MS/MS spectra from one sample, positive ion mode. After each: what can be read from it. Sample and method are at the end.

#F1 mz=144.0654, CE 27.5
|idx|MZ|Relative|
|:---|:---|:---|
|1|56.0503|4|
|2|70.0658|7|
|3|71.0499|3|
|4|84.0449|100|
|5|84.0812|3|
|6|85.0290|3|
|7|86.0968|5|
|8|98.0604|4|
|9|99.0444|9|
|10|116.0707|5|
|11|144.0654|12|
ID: Ion formula C6H10NO3+; adduct and structure open. Confidence 1.00.
Ranked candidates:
- Glutamic acid gamma methyl ester, COC(=O)CCC(N)C(=O)O as [M+H-H2O]+: 37%
- 3-aminoadipic acid, NC(CCC(=O)O)CC(=O)O as [M+H-H2O]+: 5%
- Aminoadipate, NC(CCCC(=O)O)C(=O)O as [M+H-H2O]+: 4%
- methyl glutamate, COC(=O)C(N)CCC(=O)O as [M+H-H2O]+: 4%
- Methyl L-pyroglutamate, COC(=O)C1CCC(O)=N1 as [M+H]+: 3%
- other: 47%
Assigned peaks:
- 56.0503 C3H6N+ loss of C3H4O3
- 70.0658 C4H8N+ loss of C2H2O3
- 84.0449 C4H6NO+ loss of C2H4O2
- 99.0444 C5H7O2+ loss of CH3NO
- 116.0707 C5H10NO2+ loss of CO
- 144.0654 C6H10NO3+ (precursor)

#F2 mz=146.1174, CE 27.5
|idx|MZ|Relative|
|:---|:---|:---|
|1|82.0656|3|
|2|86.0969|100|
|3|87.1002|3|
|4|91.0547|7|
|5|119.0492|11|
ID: Ion formula C7H16NO2+; adduct and structure open. Confidence 0.97.
Assigned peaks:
- 86.0969 C5H12N+ loss of C2H4O2

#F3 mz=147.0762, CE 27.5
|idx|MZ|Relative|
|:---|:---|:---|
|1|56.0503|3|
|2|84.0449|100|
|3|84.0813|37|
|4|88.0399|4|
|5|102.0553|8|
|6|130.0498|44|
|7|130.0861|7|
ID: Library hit: Glutamine; C5H10N2O3; [M+H]+; N=C(O)CCC(N)C(=O)O. Stereochemistry is not determined. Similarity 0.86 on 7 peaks.
Assigned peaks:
- 56.0503 C3H6N+ loss of C2H5NO3
- 84.0449 C4H6NO+ loss of CH5NO2
- 102.0553 C4H8NO2+ loss of CH3NO
- 130.0498 C5H8NO3+ loss of NH3

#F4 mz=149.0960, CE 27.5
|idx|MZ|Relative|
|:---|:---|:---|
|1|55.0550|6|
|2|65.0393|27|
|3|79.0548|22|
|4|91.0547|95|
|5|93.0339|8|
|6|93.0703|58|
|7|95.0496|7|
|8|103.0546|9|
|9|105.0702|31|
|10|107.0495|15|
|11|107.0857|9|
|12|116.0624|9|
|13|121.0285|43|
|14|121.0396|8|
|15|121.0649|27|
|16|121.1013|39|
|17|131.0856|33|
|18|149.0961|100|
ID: Ion formula C10H13O+; adduct and structure open. Confidence 1.00.
Assigned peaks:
- 55.0550 C4H7+ loss of C6H6O
- 65.0393 C5H5+ loss of C5H8O
- 79.0548 C6H7+ loss of C4H6O
- 91.0547 C7H7+ loss of C3H6O
- 93.0339 C6H5O+ loss of C4H8
- 93.0703 C7H9+ loss of C3H4O
- 95.0496 C6H7O+ loss of C4H6
- 103.0546 C8H7+ loss of C2H6O
- 105.0702 C8H9+ loss of C2H4O
- 107.0495 C7H7O+ loss of C3H6
- 107.0857 C8H11+ loss of C2H2O
- 121.0649 C8H9O+ loss of C2H4
- 121.1013 C9H13+ loss of CO
- 131.0856 C10H11+ loss of H2O
- 149.0961 C10H13O+ (precursor)

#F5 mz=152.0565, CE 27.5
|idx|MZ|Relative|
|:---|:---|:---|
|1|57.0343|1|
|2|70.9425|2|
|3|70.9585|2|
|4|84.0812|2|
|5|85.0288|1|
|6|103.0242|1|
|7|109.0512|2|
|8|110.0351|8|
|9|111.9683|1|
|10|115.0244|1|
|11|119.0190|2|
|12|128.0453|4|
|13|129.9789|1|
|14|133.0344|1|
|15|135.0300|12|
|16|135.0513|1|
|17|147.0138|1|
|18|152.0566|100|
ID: Ion formula C5H6N5O+; adduct and structure open. Confidence 1.00.
Assigned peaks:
- 109.0512 C4H5N4+ loss of HNCO
- 110.0351 C4H4N3O+ loss of CH2N2
- 135.0300 C5H3N4O+ loss of NH3
- 152.0566 C5H6N5O+ (precursor)

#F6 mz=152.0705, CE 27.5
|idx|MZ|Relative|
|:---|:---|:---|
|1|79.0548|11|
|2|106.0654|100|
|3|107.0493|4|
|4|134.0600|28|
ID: Likely formula C8H9NO2 ([M+H]+, ion C8H10NO2+). Confidence 0.98.
Ranked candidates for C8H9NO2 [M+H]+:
- 2,6-dimethylpyridine-3-carboxylic acid, Cc1ccc(C(=O)O)c(C)n1: 33%
- other: 67%
Assigned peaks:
- 79.0548 C6H7+ loss of C2H3NO2
- 106.0654 C7H8N+ loss of CH2O2
- 134.0600 C8H8NO+ loss of H2O

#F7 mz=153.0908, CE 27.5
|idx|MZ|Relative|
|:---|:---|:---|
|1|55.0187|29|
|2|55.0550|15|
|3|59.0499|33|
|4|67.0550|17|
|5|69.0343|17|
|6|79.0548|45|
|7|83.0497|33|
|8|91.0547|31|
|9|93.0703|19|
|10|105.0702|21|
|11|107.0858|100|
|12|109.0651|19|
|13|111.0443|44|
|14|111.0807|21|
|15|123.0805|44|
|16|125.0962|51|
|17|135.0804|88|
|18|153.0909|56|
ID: Likely formula C9H12O2 ([M+H]+, ion C9H13O2+). Confidence 0.73.
Ranked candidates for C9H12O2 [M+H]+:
- 2-Propenyl 2,4-hexadienoate, C=CCOC(=O)C=CC=CC: 7%
- [(2Z,4Z)-hepta-2,4,6-trienyl] acetate, C=CC=CC=CCOC(C)=O: 4%
- other: 89%
Assigned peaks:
- 55.0187 C3H3O+ loss of C6H10O
- 55.0550 C4H7+ loss of C5H6O2
- 59.0499 C3H7O+ loss of C6H6O
- 67.0550 C5H7+ loss of C4H6O2
- 69.0343 C4H5O+ loss of C5H8O
- 79.0548 C6H7+ loss of C3H6O2
- 83.0497 C5H7O+ loss of C4H6O
- 91.0547 C7H7+ loss of C2H6O2
- 93.0703 C7H9+ loss of C2H4O2
- 105.0702 C8H9+ loss of CH4O2
- 107.0858 C8H11+ loss of CH2O2
- 109.0651 C7H9O+ loss of C2H4O
- 111.0443 C6H7O2+ loss of C3H6
- 111.0807 C7H11O+ loss of C2H2O
- 123.0805 C8H11O+ loss of CH2O
- 125.0962 C8H13O+ loss of CO
- 135.0804 C9H11O+ loss of H2O
- 153.0909 C9H13O2+ (precursor)

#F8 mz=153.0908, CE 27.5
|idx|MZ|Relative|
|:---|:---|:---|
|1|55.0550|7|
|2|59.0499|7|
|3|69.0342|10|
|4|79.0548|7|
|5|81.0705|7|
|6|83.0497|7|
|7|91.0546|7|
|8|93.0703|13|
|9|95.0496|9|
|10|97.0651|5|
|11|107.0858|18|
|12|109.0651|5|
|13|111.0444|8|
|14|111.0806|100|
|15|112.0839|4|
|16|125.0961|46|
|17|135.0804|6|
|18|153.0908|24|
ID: Ion formula C9H13O2+; adduct and structure open. Confidence 1.00.
Assigned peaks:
- 55.0550 C4H7+ loss of C5H6O2
- 59.0499 C3H7O+ loss of C6H6O
- 69.0342 C4H5O+ loss of C5H8O
- 79.0548 C6H7+ loss of C3H6O2
- 81.0705 C6H9+ loss of C3H4O2
- 83.0497 C5H7O+ loss of C4H6O
- 91.0546 C7H7+ loss of C2H6O2
- 93.0703 C7H9+ loss of C2H4O2
- 95.0496 C6H7O+ loss of C3H6O
- 97.0651 C6H9O+ loss of C3H4O
- 107.0858 C8H11+ loss of CH2O2
- 109.0651 C7H9O+ loss of C2H4O
- 111.0444 C6H7O2+ loss of C3H6
- 111.0806 C7H11O+ loss of C2H2O
- 125.0961 C8H13O+ loss of CO
- 135.0804 C9H11O+ loss of H2O
- 153.0908 C9H13O2+ (precursor)

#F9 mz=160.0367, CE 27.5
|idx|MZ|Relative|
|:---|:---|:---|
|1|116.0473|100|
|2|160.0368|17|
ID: Likely formula C7H7NO2 ([M+Na]+, ion C7H7NNaO2+). Confidence 0.98.
Ranked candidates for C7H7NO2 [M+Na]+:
- 2-Pyridylacetic acid, O=C(O)Cc1ccccn1: 12%
- 6-methylpyridine-2-carboxylic acid, Cc1cccc(C(=O)O)n1: 6%
- other: 82%
Assigned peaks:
- 116.0473 C6H7NNa+ loss of CO2
- 160.0368 C7H7NNaO2+ (precursor)

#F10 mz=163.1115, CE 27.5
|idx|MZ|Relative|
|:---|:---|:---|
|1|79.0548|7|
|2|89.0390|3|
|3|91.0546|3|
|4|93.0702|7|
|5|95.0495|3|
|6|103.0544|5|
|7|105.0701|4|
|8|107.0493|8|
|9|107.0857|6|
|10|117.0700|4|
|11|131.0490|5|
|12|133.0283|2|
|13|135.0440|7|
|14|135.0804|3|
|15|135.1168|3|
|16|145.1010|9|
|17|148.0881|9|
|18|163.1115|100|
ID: Ion formula C11H15O+; adduct and structure open. Confidence 1.00.
Assigned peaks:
- 79.0548 C6H7+ loss of C5H8O
- 89.0390 C7H5+ loss of C4H10O
- 91.0546 C7H7+ loss of C4H8O
- 93.0702 C7H9+ loss of C4H6O
- 95.0495 C6H7O+ loss of C5H8
- 103.0544 C8H7+ loss of C3H8O
- 105.0701 C8H9+ loss of C3H6O
- 107.0493 C7H7O+ loss of C4H8
- 107.0857 C8H11+ loss of C3H4O
- 117.0700 C9H9+ loss of C2H6O
- 135.0804 C9H11O+ loss of C2H4
- 135.1168 C10H15+ loss of CO
- 145.1010 C11H13+ loss of H2O
- 148.0881 C10H12O+•
- 163.1115 C11H15O+ (precursor)

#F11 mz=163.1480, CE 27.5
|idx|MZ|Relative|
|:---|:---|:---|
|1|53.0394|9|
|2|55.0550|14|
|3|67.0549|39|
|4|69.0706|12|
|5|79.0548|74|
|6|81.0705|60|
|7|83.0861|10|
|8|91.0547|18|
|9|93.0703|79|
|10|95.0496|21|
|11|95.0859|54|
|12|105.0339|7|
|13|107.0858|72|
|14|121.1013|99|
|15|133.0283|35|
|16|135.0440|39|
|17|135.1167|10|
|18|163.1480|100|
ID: Ion formula C12H19+; adduct and structure open. Confidence 1.00.
Assigned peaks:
- 53.0394 C4H5+
- 55.0550 C4H7+
- 67.0549 C5H7+ loss of C7H12
- 69.0706 C5H9+ loss of C7H10
- 79.0548 C6H7+ loss of C6H12
- 81.0705 C6H9+ loss of C6H10
- 83.0861 C6H11+ loss of C6H8
- 91.0547 C7H7+ loss of C5H12
- 93.0703 C7H9+ loss of C5H10
- 95.0859 C7H11+ loss of C5H8
- 107.0858 C8H11+ loss of C4H8
- 121.1013 C9H13+ loss of C3H6
- 135.1167 C10H15+ loss of C2H4
- 163.1480 C12H19+ (precursor)

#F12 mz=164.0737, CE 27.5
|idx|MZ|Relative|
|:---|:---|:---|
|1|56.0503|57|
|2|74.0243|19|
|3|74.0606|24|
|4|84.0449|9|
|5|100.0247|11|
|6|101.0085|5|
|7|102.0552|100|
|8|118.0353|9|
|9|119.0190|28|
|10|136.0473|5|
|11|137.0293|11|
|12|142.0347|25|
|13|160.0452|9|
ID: Best structure, with high confidence: S-methylmethionine, C[S+](C)CCC(N)C(=O)O (C6H14NO2S, [M]+). Confidence 0.91.
Ranked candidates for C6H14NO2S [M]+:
- S-methylmethionine, C[S+](C)CCC(N)C(=O)O: 91%
- other: 9%
Assigned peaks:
- 56.0503 C3H6N+
- 74.0243 C2H4NO2+ loss of C4H10S
- 74.0606 C3H8NO+ loss of C3H6OS
- 84.0449 C4H6NO+ loss of C2H8OS
- 102.0552 C4H8NO2+ (piece *CCC(N)C(=O)O)

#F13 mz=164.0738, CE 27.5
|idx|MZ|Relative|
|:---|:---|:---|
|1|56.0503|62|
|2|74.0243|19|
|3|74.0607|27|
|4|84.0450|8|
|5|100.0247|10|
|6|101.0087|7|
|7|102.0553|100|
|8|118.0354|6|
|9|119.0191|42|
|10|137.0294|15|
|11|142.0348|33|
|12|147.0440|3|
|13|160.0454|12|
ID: Best structure, with high confidence: S-methylmethionine, C[S+](C)CCC(N)C(=O)O (C6H14NO2S, [M]+). Confidence 0.91.
Ranked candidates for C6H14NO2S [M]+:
- S-methylmethionine, C[S+](C)CCC(N)C(=O)O: 91%
- other: 9%
Assigned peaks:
- 56.0503 C3H6N+
- 74.0243 C2H4NO2+ loss of C4H10S
- 74.0607 C3H8NO+ loss of C3H6OS
- 84.0450 C4H6NO+ loss of C2H8OS
- 102.0553 C4H8NO2+ (piece *CCC(N)C(=O)O)

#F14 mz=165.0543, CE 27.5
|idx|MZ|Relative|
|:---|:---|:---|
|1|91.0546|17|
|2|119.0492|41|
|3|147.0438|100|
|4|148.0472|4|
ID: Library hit: p-coumaric acid; C9H8O3; [M+H]+; O=C(O)C=Cc1ccc(O)cc1. Could also be 3-hydroxycinnamic acid (O=C(O)C=Cc1cccc(O)c1).
Assigned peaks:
- 91.0546 C7H7+ loss of C2H2O3
- 119.0492 C8H7O+ loss of CH2O2
- 147.0438 C9H7O2+ loss of H2O

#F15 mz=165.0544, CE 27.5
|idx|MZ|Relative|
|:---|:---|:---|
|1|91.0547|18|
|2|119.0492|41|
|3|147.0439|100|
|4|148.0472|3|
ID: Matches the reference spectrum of p-coumaric acid. Formula C9H8O3, ion [M+H]+, structure OC(=O)C=Cc1ccc(O)cc1. Alternative with the same formula: 3-hydroxycinnamic acid (O=C(O)C=Cc1cccc(O)c1).
Assigned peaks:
- 91.0547 C7H7+ loss of C2H2O3
- 119.0492 C8H7O+ loss of CH2O2
- 147.0439 C9H7O2+ loss of H2O

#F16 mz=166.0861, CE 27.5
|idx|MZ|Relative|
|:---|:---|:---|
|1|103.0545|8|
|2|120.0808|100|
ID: Level 2: Phenylalanine | C9H11NO2 | [M+H]+ | NC(Cc1ccccc1)C(=O)O.
Assigned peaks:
- 103.0545 C8H7+ loss of CH5NO2
- 120.0808 C8H10N+ loss of CH2O2

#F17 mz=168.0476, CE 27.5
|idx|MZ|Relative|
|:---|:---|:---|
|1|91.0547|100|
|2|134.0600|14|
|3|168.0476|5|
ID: Likely formula C8H9NOS ([M+H]+, ion C8H10NOS+). Likely class: Benzene and substituted derivatives. Confidence 0.92.
Ranked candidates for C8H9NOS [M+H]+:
- phenylthioacetohydroximic acid, ON=C(S)Cc1ccccc1: 41%
- other: 59%
Assigned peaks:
- 91.0547 C7H7+ loss of CH3NOS
- 134.0600 C8H8NO+ loss of H2S
- 168.0476 C8H10NOS+ (precursor)

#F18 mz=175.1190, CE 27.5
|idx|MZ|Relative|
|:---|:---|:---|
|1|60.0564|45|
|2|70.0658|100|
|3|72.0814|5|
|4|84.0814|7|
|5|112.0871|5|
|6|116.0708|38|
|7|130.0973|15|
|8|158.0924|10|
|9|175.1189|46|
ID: Arginine, C6H14N4O2, [M+H]+, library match (level 2). SMILES N(CCCC(N)C(=O)O)C(=N)N. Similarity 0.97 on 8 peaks.
Assigned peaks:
- 70.0658 C4H8N+
- 72.0814 C4H10N+
- 112.0871 C5H10N3+ loss of CH5NO2
- 116.0708 C5H10NO2+ (piece *CCCC(N)C(=O)O)
- 130.0973 C5H12N3O+ loss of CH3NO
- 158.0924 C6H12N3O2+ loss of NH3
- 175.1189 C6H15N4O2+ (precursor)

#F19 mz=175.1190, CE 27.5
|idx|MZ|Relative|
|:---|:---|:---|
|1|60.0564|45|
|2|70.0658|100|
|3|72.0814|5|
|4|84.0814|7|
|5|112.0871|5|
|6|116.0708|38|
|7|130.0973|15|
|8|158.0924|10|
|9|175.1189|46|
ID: C6H14N4O2, seen as [M+H]+. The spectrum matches Arginine, N=C(N)NCCCC(N)C(=O)O (MSI level 2). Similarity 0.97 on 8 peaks.
Assigned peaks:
- 70.0658 C4H8N+
- 72.0814 C4H10N+
- 112.0871 C5H10N3+ loss of CH5NO2
- 116.0708 C5H10NO2+ (piece *CCCC(N)C(=O)O)
- 130.0973 C5H12N3O+ loss of CH3NO
- 158.0924 C6H12N3O2+ loss of NH3
- 175.1189 C6H15N4O2+ (precursor)

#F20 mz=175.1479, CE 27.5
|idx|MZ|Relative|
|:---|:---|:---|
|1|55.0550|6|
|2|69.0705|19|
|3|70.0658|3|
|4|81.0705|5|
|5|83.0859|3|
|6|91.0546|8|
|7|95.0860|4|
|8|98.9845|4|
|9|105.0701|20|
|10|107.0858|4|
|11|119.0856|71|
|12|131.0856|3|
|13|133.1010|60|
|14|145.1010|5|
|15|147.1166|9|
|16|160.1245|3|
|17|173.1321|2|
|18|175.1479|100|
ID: Ion formula C13H19+; adduct and structure open. Confidence 1.00.
Ranked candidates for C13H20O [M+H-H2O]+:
- 2,5,5-trimethyl-1,3,6,7-tetrahydronaphthalen-2-ol, CC1(O)CC=C2C(=CCCC2(C)C)C1: 12%
- CC1=CC2=CC(O)CC(C)(C)C2CC1 (in silico): 3%
- other: 85%
Assigned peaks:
- 55.0550 C4H7+
- 69.0705 C5H9+
- 81.0705 C6H9+ loss of C7H10
- 83.0859 C6H11+ loss of C7H8
- 91.0546 C7H7+ loss of C6H12
- 95.0860 C7H11+ loss of C6H8
- 105.0701 C8H9+ loss of C5H10
- 107.0858 C8H11+ loss of C5H8
- 119.0856 C9H11+ loss of C4H8
- 131.0856 C10H11+ loss of C3H8
- 133.1010 C10H13+ loss of C3H6
- 145.1010 C11H13+ loss of C2H6
- 147.1166 C11H15+ loss of C2H4
- 175.1479 C13H19+ (precursor)

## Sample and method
Organism listed for the study: Carica papaya
Instrument: Q Exactive
Data set: Reference metabolome of Carica papaya, several tissues, redundant spectra removed
